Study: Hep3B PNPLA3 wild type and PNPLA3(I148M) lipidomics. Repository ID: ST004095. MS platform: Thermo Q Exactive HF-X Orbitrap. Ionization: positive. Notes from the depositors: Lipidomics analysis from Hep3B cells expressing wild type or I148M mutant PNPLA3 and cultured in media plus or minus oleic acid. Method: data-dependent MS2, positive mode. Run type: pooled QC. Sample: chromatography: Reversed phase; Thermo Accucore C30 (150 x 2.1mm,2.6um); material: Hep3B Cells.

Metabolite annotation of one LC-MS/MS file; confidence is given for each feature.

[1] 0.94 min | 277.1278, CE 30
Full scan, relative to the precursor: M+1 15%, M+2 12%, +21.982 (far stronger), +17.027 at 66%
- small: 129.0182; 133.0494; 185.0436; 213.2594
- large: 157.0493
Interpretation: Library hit: Triethyl citrate; C12H20O7; [M+H]+; C(C(=O)OCC)C(O)(CC(=O)OCC)C(=O)OCC.
Fragment ions: 129.0182: C5H5O4+; 133.0494: C5H9O4+; 157.0493: C7H9O4+

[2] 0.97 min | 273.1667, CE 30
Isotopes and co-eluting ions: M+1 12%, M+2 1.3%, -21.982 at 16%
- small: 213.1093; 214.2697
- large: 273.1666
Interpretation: Ion C12H26NaO5+, likely [M+Na]+ of C12H26O5; structure open. Class: Organooxygen compounds. This ion alone may not settle the call.
Fragment ions: 213.1093: C9H18NaO4+ (loss of C3H8O); 273.1666: precursor

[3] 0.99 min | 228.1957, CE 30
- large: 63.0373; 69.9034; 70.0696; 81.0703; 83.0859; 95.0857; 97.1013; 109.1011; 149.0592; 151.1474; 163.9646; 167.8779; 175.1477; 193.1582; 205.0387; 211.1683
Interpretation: Ion formula C13H26NO2+; adduct and structure open.
Fragment ions: 81.0703: C6H9+; 83.0859: C6H11+; 95.0857: C7H11+; 97.1013: C7H13+; 109.1011: C8H13+; 175.1477: C13H19+ (loss of 2 H2O + NH3); 193.1582: C13H21O+ (loss of H2O + NH3)

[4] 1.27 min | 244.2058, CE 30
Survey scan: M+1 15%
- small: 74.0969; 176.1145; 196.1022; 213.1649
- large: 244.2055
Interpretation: Ion formula C17H26N+; adduct and structure open.
Fragment ions: 74.0969: C4H12N+; 213.1649: C16H21+ (loss of CH5N); 244.2055: precursor

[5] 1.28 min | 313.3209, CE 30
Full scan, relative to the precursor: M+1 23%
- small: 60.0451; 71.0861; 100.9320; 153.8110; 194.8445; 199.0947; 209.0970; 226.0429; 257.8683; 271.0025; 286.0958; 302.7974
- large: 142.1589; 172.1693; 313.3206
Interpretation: Ion C19H41N2O+, likely [M+H]+ of C19H40N2O; structure open.
Fragment ions: 71.0861: C5H11+; 142.1589: C9H20N+; 172.1693: C10H22NO+; 313.3206: precursor
Candidates for C19H40N2O [M+H]+, with the chance of each: CCCCCCCCNCCC(=O)NCCCCCCCC (in silico), p=0.16; not listed, p=0.84
